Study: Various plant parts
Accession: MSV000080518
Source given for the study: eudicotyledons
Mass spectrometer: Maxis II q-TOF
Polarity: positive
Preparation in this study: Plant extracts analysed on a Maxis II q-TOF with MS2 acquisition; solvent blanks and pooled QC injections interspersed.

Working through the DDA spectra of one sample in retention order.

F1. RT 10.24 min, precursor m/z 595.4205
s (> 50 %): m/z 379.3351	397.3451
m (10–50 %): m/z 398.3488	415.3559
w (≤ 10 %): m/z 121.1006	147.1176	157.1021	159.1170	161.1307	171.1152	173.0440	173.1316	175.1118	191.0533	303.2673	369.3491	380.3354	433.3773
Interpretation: Ion C34H59O8+, likely [M+H]+ of C34H58O8; structure open. Class: Steroids and steroid derivatives.
Annotated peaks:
415.3559 C28H47O2+
397.3451 C28H45O+
303.2673 C21H35O+
175.1118 C12H15O+
173.1316 C13H17+
159.1170 C12H15+
157.1021 C12H13+

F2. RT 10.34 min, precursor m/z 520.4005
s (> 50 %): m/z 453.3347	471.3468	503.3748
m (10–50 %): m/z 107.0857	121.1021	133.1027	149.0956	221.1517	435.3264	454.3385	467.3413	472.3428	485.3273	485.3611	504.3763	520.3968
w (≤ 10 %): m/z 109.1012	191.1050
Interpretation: The ion is C31H54NO5+.
Annotated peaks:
520.3968 precursor
503.3748 C31H51O5+ (NH3 lost)
485.3611 C31H49O4+ (H2O + NH3 lost)
472.3428 C29H46NO4+ (C2H8O lost)
471.3468 C30H47O4+ (CH7NO lost)
453.3347 C30H45O3+ (CH9NO2 lost)
435.3264 C30H43O2+ (CH11NO3 lost)
149.0956 C10H13O+
109.1012 C8H13+
107.0857 C8H11+

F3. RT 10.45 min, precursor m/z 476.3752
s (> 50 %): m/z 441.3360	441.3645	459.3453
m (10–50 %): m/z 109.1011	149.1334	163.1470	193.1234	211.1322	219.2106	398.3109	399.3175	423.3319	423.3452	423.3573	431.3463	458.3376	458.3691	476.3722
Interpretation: The ion is C29H50NO4+.
Annotated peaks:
476.3722 precursor
459.3453 C29H47O4+ (NH3 lost)
458.3376 C29H46O4+•
441.3360 C29H45O3+ (H2O + NH3 lost)
423.3452 C26H47O4+ (C3H3N lost)
423.3319 C25H45NO4+•
219.2106 C16H27+
211.1322 C12H19O3+
109.1011 C8H13+

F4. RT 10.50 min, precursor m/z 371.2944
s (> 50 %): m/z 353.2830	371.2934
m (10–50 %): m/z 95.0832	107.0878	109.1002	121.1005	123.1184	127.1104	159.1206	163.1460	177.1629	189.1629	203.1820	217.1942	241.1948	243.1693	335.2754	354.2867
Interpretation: The ion is C25H39O2+.
Annotated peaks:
371.2934 precursor
353.2830 C25H37O+ (H2O lost)
241.1948 C18H25+
217.1942 C16H25+
189.1629 C14H21+
177.1629 C13H21+
109.1002 C8H13+

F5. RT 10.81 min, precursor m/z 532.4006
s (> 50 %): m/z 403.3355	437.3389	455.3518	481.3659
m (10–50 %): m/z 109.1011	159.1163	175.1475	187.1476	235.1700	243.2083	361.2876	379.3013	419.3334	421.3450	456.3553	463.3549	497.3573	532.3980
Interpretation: Ion C32H54NO5+, likely [M+NH4]+ of C32H50O5; structure open.
Annotated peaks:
532.3980 precursor
455.3518 C30H47O3+ (C2H7NO2 lost)
437.3389 C30H45O2+ (C2H9NO3 lost)
421.3450 C30H45O+
403.3355 C30H43+
235.1700 C15H23O2+
187.1476 C14H19+
159.1163 C12H15+
109.1011 C8H13+

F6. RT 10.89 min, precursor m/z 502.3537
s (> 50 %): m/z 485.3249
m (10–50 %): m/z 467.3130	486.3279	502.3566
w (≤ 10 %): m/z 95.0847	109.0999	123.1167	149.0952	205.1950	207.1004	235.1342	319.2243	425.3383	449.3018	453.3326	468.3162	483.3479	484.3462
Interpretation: Ion C30H48NO5+, likely [M+NH4]+ of C30H44O5; structure open.
Annotated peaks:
502.3566 precursor
485.3249 C30H45O5+ (NH3 lost)
467.3130 C30H43O4+ (H2O + NH3 lost)
207.1004 C12H15O3+
149.0952 C10H13O+

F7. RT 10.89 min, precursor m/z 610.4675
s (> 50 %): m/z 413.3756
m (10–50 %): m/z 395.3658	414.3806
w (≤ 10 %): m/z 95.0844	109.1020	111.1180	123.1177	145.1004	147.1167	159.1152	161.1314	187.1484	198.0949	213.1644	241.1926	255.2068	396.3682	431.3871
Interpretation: Ion C35H64NO7+, likely [M+NH4]+ of C35H60O7; structure open.
Annotated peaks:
413.3756 C29H49O+

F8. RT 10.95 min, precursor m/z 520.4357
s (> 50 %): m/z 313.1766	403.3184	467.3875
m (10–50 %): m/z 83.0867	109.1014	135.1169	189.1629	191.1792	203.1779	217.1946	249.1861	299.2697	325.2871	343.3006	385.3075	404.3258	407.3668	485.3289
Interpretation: Ion C32H58NO4+, likely [M+NH4]+ of C32H54O4; structure open. Class: Prenol lipids.
Annotated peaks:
467.3875 C32H51O2+ (2 H2O + NH3 lost)
407.3668 C30H47+
403.3184 C26H43O3+
343.3006 C24H39O+
249.1861 C16H25O2+
217.1946 C16H25+
191.1792 C14H23+
189.1629 C14H21+
109.1014 C8H13+
